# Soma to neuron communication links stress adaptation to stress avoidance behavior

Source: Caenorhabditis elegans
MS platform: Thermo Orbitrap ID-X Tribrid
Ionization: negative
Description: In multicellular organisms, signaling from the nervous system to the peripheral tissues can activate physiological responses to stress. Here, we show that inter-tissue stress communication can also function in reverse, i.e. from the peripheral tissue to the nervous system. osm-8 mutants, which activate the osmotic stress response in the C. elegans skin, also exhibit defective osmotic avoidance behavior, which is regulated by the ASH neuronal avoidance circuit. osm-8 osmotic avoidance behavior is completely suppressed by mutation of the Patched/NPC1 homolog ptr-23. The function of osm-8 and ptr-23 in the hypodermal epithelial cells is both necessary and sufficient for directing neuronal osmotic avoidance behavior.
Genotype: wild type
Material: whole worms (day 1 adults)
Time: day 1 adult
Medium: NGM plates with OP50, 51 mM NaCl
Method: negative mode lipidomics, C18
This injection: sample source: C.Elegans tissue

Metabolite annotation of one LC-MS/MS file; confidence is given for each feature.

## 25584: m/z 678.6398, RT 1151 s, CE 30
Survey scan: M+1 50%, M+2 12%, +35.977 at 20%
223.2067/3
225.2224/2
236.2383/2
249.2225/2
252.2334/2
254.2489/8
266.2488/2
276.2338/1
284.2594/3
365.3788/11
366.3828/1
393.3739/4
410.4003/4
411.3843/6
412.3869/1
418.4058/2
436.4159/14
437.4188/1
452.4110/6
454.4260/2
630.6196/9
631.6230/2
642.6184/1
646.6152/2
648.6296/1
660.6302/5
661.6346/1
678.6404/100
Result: Composition C43H84NO4-; not identified further. Likely class: Sphingolipids. (p = 1.00).
Peaks: m/z 678.6404 precursor; m/z 660.6302 C43H82NO3- (H2O lost); m/z 648.6296 C42H82NO3- (CH2O lost); m/z 646.6152 C42H80NO3- (CH4O lost); m/z 630.6196 C42H80NO2- (CH4O2 lost); m/z 454.4260 C28H56NO3-; m/z 452.4110 C28H54NO3-; m/z 436.4159 C28H54NO2-; m/z 418.4058 C28H52NO-; m/z 411.3843 C26H51O3-; m/z 410.4003 C26H52NO2-; m/z 393.3739 C26H49O2-; m/z 365.3788 C25H49O-; m/z 284.2594 C17H34NO2-; m/z 276.2338 C18H30NO-; m/z 266.2488 C17H32NO-; m/z 254.2489 C16H32NO-; m/z 252.2334 C16H30NO-; m/z 249.2225 C17H29O-; m/z 236.2383 C16H30N-; m/z 225.2224 C15H29O-; m/z 223.2067 C15H27O-

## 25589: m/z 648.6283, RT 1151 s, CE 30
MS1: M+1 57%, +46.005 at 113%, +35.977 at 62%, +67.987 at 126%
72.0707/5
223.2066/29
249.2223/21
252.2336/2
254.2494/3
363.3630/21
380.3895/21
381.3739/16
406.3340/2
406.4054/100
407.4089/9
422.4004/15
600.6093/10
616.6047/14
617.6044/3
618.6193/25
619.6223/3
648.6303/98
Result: Lipid Cer 42:1;O2 (C42H83NO3, [M-H]-); chains and positions are not fixed. (p = 0.97).
Peaks: m/z 648.6303 precursor; m/z 618.6193 C41H80NO2- (CH2O lost); m/z 616.6047 C41H78NO2- (CH4O lost); m/z 600.6093 C41H78NO- (CH4O2 lost); m/z 422.4004 C27H52NO2-; m/z 406.4054 C27H52NO-; m/z 381.3739 C25H49O2-; m/z 380.3895 C25H50NO-; m/z 363.3630 C25H47O-; m/z 249.2223 C17H29O-; m/z 223.2066 C15H27O-

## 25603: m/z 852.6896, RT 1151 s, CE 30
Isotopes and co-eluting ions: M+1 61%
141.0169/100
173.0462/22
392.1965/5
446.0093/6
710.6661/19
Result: No confident match or formula.

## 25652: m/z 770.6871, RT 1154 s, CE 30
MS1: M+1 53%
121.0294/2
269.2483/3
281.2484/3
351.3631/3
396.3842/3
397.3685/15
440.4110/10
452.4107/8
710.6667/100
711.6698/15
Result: C46H92NO7-; most likely C44H89NO5 as [M+CH3COO]-. No structure assigned. Likely class: Sphingolipids. (p = 0.98).
Peaks: m/z 710.6667 C44H88NO5- (C2H4O2 lost); m/z 452.4107 C28H54NO3-; m/z 440.4110 C27H54NO3-; m/z 397.3685 C25H49O3-

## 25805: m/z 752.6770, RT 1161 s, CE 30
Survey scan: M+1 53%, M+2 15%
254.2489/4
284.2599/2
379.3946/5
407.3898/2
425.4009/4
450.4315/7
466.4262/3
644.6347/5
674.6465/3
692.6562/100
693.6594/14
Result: C46H90NO6-; most likely C44H87NO4 as [M+CH3COO]-. No structure assigned. Likely class: Sphingolipids. (p = 0.99).
Peaks: m/z 692.6562 C44H86NO4- (C2H4O2 lost); m/z 644.6347 C43H82NO2- (C3H8O4 lost); m/z 450.4315 C29H56NO2-; m/z 379.3946 C26H51O-; m/z 254.2489 C16H32NO-

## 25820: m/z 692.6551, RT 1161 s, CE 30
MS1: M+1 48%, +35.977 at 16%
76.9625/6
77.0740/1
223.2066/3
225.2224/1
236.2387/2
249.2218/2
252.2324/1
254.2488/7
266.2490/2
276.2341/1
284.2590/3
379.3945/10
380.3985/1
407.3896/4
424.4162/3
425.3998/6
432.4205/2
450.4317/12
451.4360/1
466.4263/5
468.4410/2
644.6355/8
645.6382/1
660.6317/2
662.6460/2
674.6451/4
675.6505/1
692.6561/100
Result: Composition C44H86NO4-; not identified further. Likely class: Sphingolipids. (p = 1.00).
Peaks: m/z 692.6561 precursor; m/z 674.6451 C44H84NO3- (H2O lost); m/z 662.6460 C43H84NO3- (CH2O lost); m/z 660.6317 C43H82NO3- (CH4O lost); m/z 644.6355 C43H82NO2- (CH4O2 lost); m/z 468.4410 C29H58NO3-; m/z 466.4263 C29H56NO3-; m/z 450.4317 C29H56NO2-; m/z 432.4205 C29H54NO-; m/z 425.3998 C27H53O3-; m/z 424.4162 C27H54NO2-; m/z 407.3896 C27H51O2-; m/z 379.3945 C26H51O-; m/z 284.2590 C17H34NO2-; m/z 276.2341 C18H30NO-; m/z 266.2490 C17H32NO-; m/z 254.2488 C16H32NO-; m/z 252.2324 C16H30NO-; m/z 249.2218 C17H29O-; m/z 236.2387 C16H30N-; m/z 225.2224 C15H29O-; m/z 223.2066 C15H27O-

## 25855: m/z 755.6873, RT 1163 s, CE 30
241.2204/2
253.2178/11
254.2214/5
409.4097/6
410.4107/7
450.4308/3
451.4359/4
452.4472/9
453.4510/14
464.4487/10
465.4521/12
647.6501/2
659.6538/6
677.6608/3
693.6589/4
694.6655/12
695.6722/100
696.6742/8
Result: Not annotated.

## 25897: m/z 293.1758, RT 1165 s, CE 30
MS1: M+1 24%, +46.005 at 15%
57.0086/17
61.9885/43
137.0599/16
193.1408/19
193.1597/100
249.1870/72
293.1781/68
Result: Unknown.

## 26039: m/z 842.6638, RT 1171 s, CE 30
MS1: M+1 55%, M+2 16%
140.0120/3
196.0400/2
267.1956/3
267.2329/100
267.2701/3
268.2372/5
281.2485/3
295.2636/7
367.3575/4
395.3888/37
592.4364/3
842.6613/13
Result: Level 3: PE 17:1_26:0 | C48H94NO8P | [M-H]-.
Peaks: m/z 842.6613 precursor; m/z 395.3888 C26H51O2-; m/z 367.3575 C24H47O2-; m/z 295.2636 C19H35O2-; m/z 267.2329 C17H31O2-

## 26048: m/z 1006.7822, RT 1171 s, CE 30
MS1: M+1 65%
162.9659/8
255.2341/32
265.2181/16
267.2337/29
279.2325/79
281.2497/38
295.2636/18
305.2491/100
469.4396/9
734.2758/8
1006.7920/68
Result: Unassigned.

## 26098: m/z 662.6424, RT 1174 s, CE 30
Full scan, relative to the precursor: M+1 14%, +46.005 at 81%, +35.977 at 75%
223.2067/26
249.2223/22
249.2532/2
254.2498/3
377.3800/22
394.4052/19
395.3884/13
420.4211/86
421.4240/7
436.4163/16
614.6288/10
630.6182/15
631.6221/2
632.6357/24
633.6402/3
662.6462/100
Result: C43H84NO3-; most likely C43H85NO3 as [M-H]-. No structure assigned. Likely class: Sphingolipids. (p = 0.96).
Peaks: m/z 662.6462 precursor; m/z 632.6357 C42H82NO2- (CH2O lost); m/z 630.6182 C42H80NO2- (CH4O lost); m/z 436.4163 C28H54NO2-; m/z 420.4211 C28H54NO-; m/z 395.3884 C26H51O2-; m/z 394.4052 C26H52NO-; m/z 377.3800 C26H49O-; m/z 249.2223 C17H29O-; m/z 223.2067 C15H27O-

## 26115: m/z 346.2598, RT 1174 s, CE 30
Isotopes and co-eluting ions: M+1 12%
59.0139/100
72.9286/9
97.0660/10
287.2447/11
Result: Composition C18H36NO5-; not identified further. (p = 0.95).
Peaks: m/z 97.0660 C6H9O-; m/z 59.0139 C2H3O2-

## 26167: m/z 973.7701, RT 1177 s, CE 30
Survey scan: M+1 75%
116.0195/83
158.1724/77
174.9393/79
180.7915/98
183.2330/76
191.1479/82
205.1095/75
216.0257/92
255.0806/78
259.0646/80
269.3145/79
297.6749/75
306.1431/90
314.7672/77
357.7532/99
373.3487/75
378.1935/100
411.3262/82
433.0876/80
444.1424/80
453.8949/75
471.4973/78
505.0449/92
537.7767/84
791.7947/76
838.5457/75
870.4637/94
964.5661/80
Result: Unknown.

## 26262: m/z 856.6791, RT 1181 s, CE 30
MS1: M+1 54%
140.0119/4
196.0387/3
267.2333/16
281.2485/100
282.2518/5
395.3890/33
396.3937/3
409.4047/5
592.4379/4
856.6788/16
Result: Level 3: PE 18:1_26:0 | C49H96NO8P | [M-H]-. Double-bond positions are not determined.
Peaks: m/z 856.6788 precursor; m/z 409.4047 C27H53O2-; m/z 395.3890 C26H51O2-; m/z 281.2485 C18H33O2-; m/z 267.2333 C17H31O2-; m/z 140.0119 C2H7NO4P-

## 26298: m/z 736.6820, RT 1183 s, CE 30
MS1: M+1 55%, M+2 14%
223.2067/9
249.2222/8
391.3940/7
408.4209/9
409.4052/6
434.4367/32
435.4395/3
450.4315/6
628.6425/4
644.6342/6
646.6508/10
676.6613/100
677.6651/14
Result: C46H90NO5-; most likely C44H87NO3 as [M+CH3COO]-. No structure assigned. Likely class: Sphingolipids. (p = 0.99).
Peaks: m/z 676.6613 C44H86NO3- (C2H4O2 lost); m/z 646.6508 C43H84NO2- (C3H6O3 lost); m/z 644.6342 C43H82NO2- (C3H8O3 lost); m/z 450.4315 C29H56NO2-; m/z 434.4367 C29H56NO-; m/z 409.4052 C27H53O2-; m/z 408.4209 C27H54NO-; m/z 391.3940 C27H51O-; m/z 249.2222 C17H29O-; m/z 223.2067 C15H27O-

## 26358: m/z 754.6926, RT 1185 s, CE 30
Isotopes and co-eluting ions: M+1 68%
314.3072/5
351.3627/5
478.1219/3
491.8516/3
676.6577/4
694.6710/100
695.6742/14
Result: Lipid Cer 44:0;O3 (C44H89NO4, [M+CH3COO]-); chains and positions are not fixed. (p = 0.98).
Peaks: m/z 694.6710 C44H88NO4- (C2H4O2 lost); m/z 351.3627 C24H47O-; m/z 314.3072 C19H40NO2-

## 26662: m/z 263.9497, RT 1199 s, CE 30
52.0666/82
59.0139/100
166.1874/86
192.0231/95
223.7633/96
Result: Not annotated.

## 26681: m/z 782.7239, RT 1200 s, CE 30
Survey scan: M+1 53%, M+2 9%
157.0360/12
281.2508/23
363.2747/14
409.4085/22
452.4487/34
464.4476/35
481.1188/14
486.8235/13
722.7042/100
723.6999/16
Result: Lipid Cer 46:0;O3 (C46H93NO4, [M+CH3COO]-); chains and positions are not fixed. (p = 0.96).
Peaks: m/z 722.7042 C46H92NO4- (C2H4O2 lost); m/z 464.4476 C30H58NO2-; m/z 363.2747 C19H39O6-

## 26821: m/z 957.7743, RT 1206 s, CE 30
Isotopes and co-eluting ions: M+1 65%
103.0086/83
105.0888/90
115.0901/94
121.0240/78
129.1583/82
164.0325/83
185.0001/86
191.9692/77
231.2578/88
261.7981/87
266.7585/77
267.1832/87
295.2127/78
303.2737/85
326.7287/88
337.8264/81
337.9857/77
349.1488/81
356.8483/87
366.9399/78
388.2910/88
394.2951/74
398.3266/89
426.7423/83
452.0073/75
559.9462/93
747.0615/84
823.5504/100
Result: No confident match or formula.

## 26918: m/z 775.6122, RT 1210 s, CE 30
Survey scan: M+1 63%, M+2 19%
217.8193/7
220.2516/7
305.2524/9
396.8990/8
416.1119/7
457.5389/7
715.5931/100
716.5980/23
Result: No annotation.

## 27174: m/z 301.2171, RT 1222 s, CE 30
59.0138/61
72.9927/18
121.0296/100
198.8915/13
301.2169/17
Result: C20H29O2-; most likely C20H30O2 as [M-H]-. No structure assigned. (p = 0.94).
Peaks: m/z 301.2169 precursor; m/z 121.0296 C7H5O2- (C13H24 lost); m/z 59.0138 C2H3O2-

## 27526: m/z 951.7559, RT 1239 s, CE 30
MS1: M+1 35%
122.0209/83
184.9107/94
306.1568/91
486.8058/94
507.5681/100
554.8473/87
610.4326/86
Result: Not annotated.
